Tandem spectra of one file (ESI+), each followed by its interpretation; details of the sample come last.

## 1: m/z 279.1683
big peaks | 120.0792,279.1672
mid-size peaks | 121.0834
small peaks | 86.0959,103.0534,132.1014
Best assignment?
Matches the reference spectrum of H-Phe-Leu-OH. Formula C15H22N2O3, ion [M+H]+, structure CC(C)CC(NC(=O)C(N)Cc1ccccc1)C(=O)O. Could also be Phenylalanylisoleucine (CCC(C)C(NC(=O)C(N)Cc1ccccc1)C(=O)O). Belongs to Carboxylic acids and derivatives. tR 2.6 min.
Fragment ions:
  m/z 86.0959 C5H12N+ (loss of C10H11NO3)
  m/z 103.0534 C8H7+ (loss of C7H16N2O3)
  m/z 120.0792 C8H10N+ (loss of C7H13NO3)
  m/z 132.1014 C6H14NO2+ (loss of C9H9NO)
  m/z 279.1672 precursor

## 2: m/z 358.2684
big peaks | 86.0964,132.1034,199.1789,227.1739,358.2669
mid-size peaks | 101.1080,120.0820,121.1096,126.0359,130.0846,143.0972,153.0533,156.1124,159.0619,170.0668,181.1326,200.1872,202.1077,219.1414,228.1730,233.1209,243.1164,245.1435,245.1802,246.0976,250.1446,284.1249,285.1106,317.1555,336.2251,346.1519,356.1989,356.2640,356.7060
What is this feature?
Likely formula C18H35N3O4 ([M+H]+, ion C18H36N3O4+). tR 3.2 min.
Chance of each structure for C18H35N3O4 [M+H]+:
  Leu-leu-leu, CC(C)CC(N)C(=O)NC(CC(C)C)C(=O)NC(CC(C)C)C(=O)O: 14%
  Ile-Ile-Ile, CCC(C)C(N)C(=O)NC(C(=O)NC(C(=O)O)C(C)CC)C(C)CC: 4%
  Ile-Leu-Leu, CCC(C)C(N)C(=O)NC(CC(C)C)C(=O)NC(CC(C)C)C(=O)O: 3%
  Leu-Ile-Leu, CCC(C)C(NC(=O)C(N)CC(C)C)C(=O)NC(CC(C)C)C(=O)O: 3%
  other: 76%
Fragment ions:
  m/z 86.0964 C5H12N+
  m/z 101.1080 C5H13N2+
  m/z 130.0846 C6H12NO2+
  m/z 153.0533 C8H9O3+
  m/z 156.1124 C7H14N3O+
  m/z 181.1326 C10H17N2O+ (loss of C8H19NO3)
  m/z 199.1789 C11H23N2O+ (loss of C7H13NO3)
  m/z 202.1077 C9H16NO4+ (loss of C9H20N2)
  m/z 227.1739 C12H23N2O2+ (loss of C6H13NO2)
  m/z 228.1730 C16H22N+ (loss of C2H14N2O4)
  m/z 358.2669 precursor

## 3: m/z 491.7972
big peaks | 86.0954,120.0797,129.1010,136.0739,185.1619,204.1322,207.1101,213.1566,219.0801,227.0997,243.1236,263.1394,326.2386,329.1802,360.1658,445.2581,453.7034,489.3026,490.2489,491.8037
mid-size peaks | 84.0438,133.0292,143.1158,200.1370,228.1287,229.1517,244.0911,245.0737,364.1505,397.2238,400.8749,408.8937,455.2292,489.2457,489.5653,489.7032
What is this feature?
Unknown. tR 3.1 min.

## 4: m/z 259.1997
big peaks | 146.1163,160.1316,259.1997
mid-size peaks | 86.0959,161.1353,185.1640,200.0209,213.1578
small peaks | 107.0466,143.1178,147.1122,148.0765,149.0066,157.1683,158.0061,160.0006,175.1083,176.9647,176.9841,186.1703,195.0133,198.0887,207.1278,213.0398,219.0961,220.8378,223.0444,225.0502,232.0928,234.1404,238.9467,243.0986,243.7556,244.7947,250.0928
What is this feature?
Likely formula C13H26N2O3 ([M+H]+, ion C13H27N2O3+). Likely class: Carboxylic acids and derivatives. tR 3.1 min.
Fragment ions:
  m/z 86.0959 C5H12N+ (loss of C8H15NO3)
  m/z 107.0466 C7H7O+ (loss of C6H20N2O2)
  m/z 146.1163 C7H16NO2+ (loss of C6H11NO)
  m/z 147.1122 C6H15N2O2+ (loss of C7H12O)
  m/z 160.1316 C8H18NO2+ (loss of C5H9NO)
  m/z 185.1640 C10H21N2O+ (loss of C3H6O2)
  m/z 213.1578 C11H21N2O2+ (loss of C2H6O)
  m/z 259.1997 precursor

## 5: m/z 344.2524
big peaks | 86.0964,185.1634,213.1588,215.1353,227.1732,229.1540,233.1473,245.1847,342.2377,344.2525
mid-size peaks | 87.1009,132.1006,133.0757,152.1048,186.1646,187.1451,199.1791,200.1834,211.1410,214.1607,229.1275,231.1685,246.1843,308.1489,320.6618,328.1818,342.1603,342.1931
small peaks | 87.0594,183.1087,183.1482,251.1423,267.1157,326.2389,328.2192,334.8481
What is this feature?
Likely formula C17H33N3O4 ([M+H]+, ion C17H34N3O4+). tR 2.7 min.
Fragment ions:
  m/z 86.0964 C5H12N+
  m/z 132.1006 C6H14NO2+
  m/z 133.0757 C8H9N2+
  m/z 152.1048 C9H14NO+ (loss of C8H20N2O3)
  m/z 183.1482 C10H19N2O+ (loss of C7H15NO3)
  m/z 185.1634 C10H21N2O+ (loss of C7H13NO3)
  m/z 187.1451 C14H19+ (loss of C3H15N3O4)
  m/z 199.1791 C11H23N2O+ (loss of C6H11NO3)
  m/z 211.1410 C11H19N2O2+ (loss of C6H15NO2)
  m/z 213.1588 C11H21N2O2+ (loss of C6H13NO2)
  m/z 215.1353 C10H19N2O3+ (loss of C7H15NO)
  m/z 227.1732 C12H23N2O2+ (loss of C5H11NO2)
  m/z 229.1540 C11H21N2O3+ (loss of C6H13NO)
  m/z 231.1685 C11H23N2O3+ (loss of C6H11NO)
  m/z 233.1473 C10H21N2O4+ (loss of C7H13N)
  m/z 245.1847 C12H25N2O3+ (loss of C5H9NO)
  m/z 246.1843 C16H24NO+ (loss of CH10N2O3)
  m/z 326.2389 C17H32N3O3+ (loss of H2O)
  m/z 328.2192 C16H30N3O4+ (loss of CH4)
  m/z 344.2525 precursor

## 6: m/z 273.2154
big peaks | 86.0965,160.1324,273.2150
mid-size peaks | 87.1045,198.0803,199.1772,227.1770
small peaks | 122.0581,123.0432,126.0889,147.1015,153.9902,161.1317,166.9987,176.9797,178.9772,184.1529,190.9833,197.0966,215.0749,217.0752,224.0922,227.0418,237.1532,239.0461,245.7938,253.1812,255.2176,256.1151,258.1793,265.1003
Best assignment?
Likely formula C14H28N2O3 ([M+H]+, ion C14H29N2O3+). Likely class: Carboxylic acids and derivatives. tR 3.5 min.
Fragment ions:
  m/z 86.0965 C5H12N+ (loss of C9H17NO3)
  m/z 126.0889 C7H12NO+ (loss of C7H17NO2)
  m/z 147.1015 C7H15O3+ (loss of C7H14N2)
  m/z 160.1324 C8H18NO2+ (loss of C6H11NO)
  m/z 161.1317 C12H17+ (loss of C2H12N2O3)
  m/z 199.1772 C11H23N2O+ (loss of C3H6O2)
  m/z 273.2150 precursor

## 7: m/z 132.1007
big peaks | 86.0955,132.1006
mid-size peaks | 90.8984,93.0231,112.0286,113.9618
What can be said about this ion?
Likely formula C6H13NO2 ([M+H]+, ion C6H14NO2+). Likely class: Carboxylic acids and derivatives. tR 3.8 min.
Chance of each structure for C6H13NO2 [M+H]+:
  Isoleucine, CCC(C)C(N)C(=O)O: 28%
  Leucine, CC(C)CC(N)C(=O)O: 4%
  other: 68%
Fragment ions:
  m/z 86.0955 C5H12N+ (loss of CH2O2)
  m/z 132.1006 precursor

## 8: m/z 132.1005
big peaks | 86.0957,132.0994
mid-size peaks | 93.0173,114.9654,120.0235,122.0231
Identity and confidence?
Ion formula C6H14NO2+; adduct and structure open. Likely class: Carboxylic acids and derivatives. Possibly formed in the source. tR 3.2 min.
Fragment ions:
  m/z 86.0957 C5H12N+ (loss of CH2O2)
  m/z 132.0994 precursor

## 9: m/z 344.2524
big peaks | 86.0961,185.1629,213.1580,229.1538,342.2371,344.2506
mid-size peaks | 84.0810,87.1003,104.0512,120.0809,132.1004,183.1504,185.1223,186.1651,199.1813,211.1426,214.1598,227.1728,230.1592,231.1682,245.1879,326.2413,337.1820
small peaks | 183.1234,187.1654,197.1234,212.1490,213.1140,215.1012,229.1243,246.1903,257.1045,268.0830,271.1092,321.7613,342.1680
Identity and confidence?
Likely formula C17H33N3O4 ([M+H]+, ion C17H34N3O4+). tR 2.7 min.
Fragment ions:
  m/z 84.0810 C5H10N+
  m/z 86.0961 C5H12N+
  m/z 120.0809 C8H10N+
  m/z 132.1004 C6H14NO2+
  m/z 185.1629 C10H21N2O+ (loss of C7H13NO3)
  m/z 199.1813 C11H23N2O+ (loss of C6H11NO3)
  m/z 211.1426 C11H19N2O2+ (loss of C6H15NO2)
  m/z 213.1580 C11H21N2O2+ (loss of C6H13NO2)
  m/z 227.1728 C12H23N2O2+ (loss of C5H11NO2)
  m/z 229.1538 C11H21N2O3+ (loss of C6H13NO)
  m/z 231.1682 C11H23N2O3+ (loss of C6H11NO)
  m/z 326.2413 C17H32N3O3+ (loss of H2O)
  m/z 344.2506 precursor

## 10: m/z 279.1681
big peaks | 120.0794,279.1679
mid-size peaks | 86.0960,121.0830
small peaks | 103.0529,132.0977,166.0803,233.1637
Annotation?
Putatively H-Phe-Leu-OH (C15H22N2O3, [M+H]+): CC(C)CC(NC(=O)C(N)Cc1ccccc1)C(=O)O The spectrum does not separate it from Phenylalanylisoleucine (CCC(C)C(NC(=O)C(N)Cc1ccccc1)C(=O)O). Belongs to Organic acids and derivatives > Carboxylic acids and derivatives. tR 2.6 min.
Fragment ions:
  m/z 86.0960 C5H12N+ (loss of C10H11NO3)
  m/z 103.0529 C8H7+ (loss of C7H16N2O3)
  m/z 120.0794 C8H10N+ (loss of C7H13NO3)
  m/z 233.1637 C14H21N2O+ (loss of CH2O2)
  m/z 279.1679 precursor

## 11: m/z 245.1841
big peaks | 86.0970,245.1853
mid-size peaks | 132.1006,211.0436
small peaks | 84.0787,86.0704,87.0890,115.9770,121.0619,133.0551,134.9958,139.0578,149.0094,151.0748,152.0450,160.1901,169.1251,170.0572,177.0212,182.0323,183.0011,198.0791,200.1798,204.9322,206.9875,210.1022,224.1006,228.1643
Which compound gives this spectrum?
Likely formula C12H24N2O3 ([M+H]+, ion C12H25N2O3+). Likely class: Carboxylic acids and derivatives. tR 3.1 min.
Chance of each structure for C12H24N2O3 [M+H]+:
  Leucylleucine, CC(C)CC(N)C(=O)NC(CC(C)C)C(=O)O: 22%
  H-Leu-Ile-OH, CCC(C)C(NC(=O)C(N)CC(C)C)C(=O)O: 5%
  other: 73%
Fragment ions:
  m/z 84.0787 C5H10N+ (loss of C7H15NO3)
  m/z 86.0970 C5H12N+ (loss of C7H13NO3)
  m/z 132.1006 C6H14NO2+ (loss of C6H11NO)
  m/z 245.1853 precursor

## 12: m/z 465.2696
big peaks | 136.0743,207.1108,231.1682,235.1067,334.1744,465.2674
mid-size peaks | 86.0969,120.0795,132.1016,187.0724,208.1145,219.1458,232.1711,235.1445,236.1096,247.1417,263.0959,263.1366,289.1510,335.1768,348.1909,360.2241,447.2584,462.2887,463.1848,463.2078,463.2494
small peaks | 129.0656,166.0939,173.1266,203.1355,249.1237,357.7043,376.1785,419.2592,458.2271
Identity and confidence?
Likely formula C23H36N4O6 ([M+H]+, ion C23H37N4O6+). tR 2.8 min.
Fragment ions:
  m/z 86.0969 C5H12N+
  m/z 120.0795 C8H10N+
  m/z 129.0656 C5H9N2O2+
  m/z 132.1016 C6H14NO2+
  m/z 136.0743 C8H10NO+
  m/z 173.1266 C8H17N2O2+
  m/z 203.1355 C9H19N2O3+
  m/z 207.1108 C11H15N2O2+
  m/z 231.1682 C11H23N2O3+
  m/z 235.1067 C12H15N2O3+
  m/z 247.1417 C14H19N2O2+
  m/z 263.0959 C8H15N4O6+
  m/z 263.1366 C14H19N2O3+
  m/z 348.1909 C18H26N3O4+ (loss of C5H11NO2)
  m/z 360.2241 C20H30N3O3+ (loss of C3H7NO3)
  m/z 419.2592 C22H35N4O4+ (loss of CH2O2)
  m/z 447.2584 C23H35N4O5+ (loss of H2O)
  m/z 465.2674 precursor

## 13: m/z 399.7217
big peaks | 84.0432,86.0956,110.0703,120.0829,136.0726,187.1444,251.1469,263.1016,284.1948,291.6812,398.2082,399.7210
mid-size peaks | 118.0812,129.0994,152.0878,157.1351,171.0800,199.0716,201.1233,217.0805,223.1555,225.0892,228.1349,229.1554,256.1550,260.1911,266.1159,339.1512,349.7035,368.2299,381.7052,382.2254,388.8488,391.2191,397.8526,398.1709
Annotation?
Not annotated. tR 2.8 min.

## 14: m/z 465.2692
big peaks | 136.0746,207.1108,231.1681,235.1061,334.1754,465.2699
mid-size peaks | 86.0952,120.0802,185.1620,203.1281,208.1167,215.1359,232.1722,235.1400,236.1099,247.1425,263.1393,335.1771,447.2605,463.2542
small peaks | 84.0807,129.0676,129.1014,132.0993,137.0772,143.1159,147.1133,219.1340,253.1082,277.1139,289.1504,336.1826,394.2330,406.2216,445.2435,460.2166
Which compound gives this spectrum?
Likely formula C23H36N4O6 ([M+H]+, ion C23H37N4O6+). tR 2.8 min.
Fragment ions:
  m/z 86.0952 C5H12N+
  m/z 120.0802 C8H10N+
  m/z 136.0746 C8H10NO+
  m/z 185.1620 C10H21N2O+
  m/z 207.1108 C11H15N2O2+
  m/z 215.1359 C10H19N2O3+
  m/z 231.1681 C11H23N2O3+
  m/z 235.1061 C12H15N2O3+
  m/z 247.1425 C14H19N2O2+
  m/z 263.1393 C14H19N2O3+
  m/z 447.2605 C23H35N4O5+ (loss of H2O)
  m/z 465.2699 precursor

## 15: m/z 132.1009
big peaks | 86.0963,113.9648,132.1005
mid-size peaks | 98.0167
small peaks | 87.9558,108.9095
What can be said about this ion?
Likely formula C6H13NO2 ([M+H]+, ion C6H14NO2+). Likely class: Carboxylic acids and derivatives. tR 3.8 min.
Chance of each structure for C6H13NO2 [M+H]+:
  Isoleucine, CCC(C)C(N)C(=O)O: 30%
  Leucine, CC(C)CC(N)C(=O)O: 4%
  other: 66%
Fragment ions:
  m/z 86.0963 C5H12N+ (loss of CH2O2)
  m/z 132.1005 precursor

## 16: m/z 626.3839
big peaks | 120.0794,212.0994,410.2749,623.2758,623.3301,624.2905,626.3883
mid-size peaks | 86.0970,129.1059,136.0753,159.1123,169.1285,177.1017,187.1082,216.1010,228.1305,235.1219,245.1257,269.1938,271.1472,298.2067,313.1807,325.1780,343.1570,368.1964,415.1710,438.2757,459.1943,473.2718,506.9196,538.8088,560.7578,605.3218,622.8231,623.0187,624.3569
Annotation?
Not annotated. tR 3.3 min.

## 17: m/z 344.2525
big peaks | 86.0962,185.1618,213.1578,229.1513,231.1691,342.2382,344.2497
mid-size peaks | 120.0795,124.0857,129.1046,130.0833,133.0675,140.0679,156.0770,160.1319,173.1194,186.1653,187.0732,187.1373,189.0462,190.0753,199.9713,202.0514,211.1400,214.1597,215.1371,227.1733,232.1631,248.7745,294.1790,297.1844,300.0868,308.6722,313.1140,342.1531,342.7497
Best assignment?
Likely formula C17H33N3O4 ([M+H]+, ion C17H34N3O4+). tR 2.8 min.
Fragment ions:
  m/z 86.0962 C5H12N+
  m/z 120.0795 C8H10N+
  m/z 124.0857 C6H10N3+
  m/z 140.0679 C7H10NO2+
  m/z 160.1319 C8H18NO2+ (loss of C9H16N2O2)
  m/z 185.1618 C10H21N2O+ (loss of C7H13NO3)
  m/z 187.0732 C12H11O2+ (loss of C5H23N3O2)
  m/z 213.1578 C11H21N2O2+ (loss of C6H13NO2)
  m/z 215.1371 C10H19N2O3+ (loss of C7H15NO)
  m/z 227.1733 C12H23N2O2+ (loss of C5H11NO2)
  m/z 229.1513 C11H21N2O3+ (loss of C6H13NO)
  m/z 231.1691 C11H23N2O3+ (loss of C6H11NO)
  m/z 232.1631 C10H22N3O3+ (loss of C7H12O)
  m/z 344.2497 precursor

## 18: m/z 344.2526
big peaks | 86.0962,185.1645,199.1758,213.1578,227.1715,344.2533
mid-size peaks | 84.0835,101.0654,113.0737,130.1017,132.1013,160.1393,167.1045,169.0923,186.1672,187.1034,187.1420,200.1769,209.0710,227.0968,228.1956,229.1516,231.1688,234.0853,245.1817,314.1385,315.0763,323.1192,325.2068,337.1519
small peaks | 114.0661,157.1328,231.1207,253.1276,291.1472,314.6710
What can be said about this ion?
Likely formula C17H33N3O4 ([M+H]+, ion C17H34N3O4+). Likely class: Polypeptides. tR 2.9 min.
Fragment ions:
  m/z 86.0962 C5H12N+
  m/z 114.0661 C4H8N3O+
  m/z 132.1013 C6H14NO2+
  m/z 157.1328 C8H17N2O+ (loss of C9H17NO3)
  m/z 167.1045 C10H15O2+ (loss of C7H19N3O2)
  m/z 185.1645 C10H21N2O+ (loss of C7H13NO3)
  m/z 187.1420 C9H19N2O2+ (loss of C8H15NO2)
  m/z 213.1578 C11H21N2O2+ (loss of C6H13NO2)
  m/z 227.1715 C12H23N2O2+ (loss of C5H11NO2)
  m/z 228.1956 C13H26NO2+ (loss of C4H8N2O2)
  m/z 229.1516 C11H21N2O3+ (loss of C6H13NO)
  m/z 231.1688 C11H23N2O3+ (loss of C6H11NO)
  m/z 245.1817 C12H25N2O3+ (loss of C5H9NO)
  m/z 344.2533 precursor

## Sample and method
Organism or sample type: Mus musculus
Mass spectrometer: maXis
Preparation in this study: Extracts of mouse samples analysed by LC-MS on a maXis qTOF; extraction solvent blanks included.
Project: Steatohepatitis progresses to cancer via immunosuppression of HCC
Keywords: HCC, NAFLD, NASH
MassIVE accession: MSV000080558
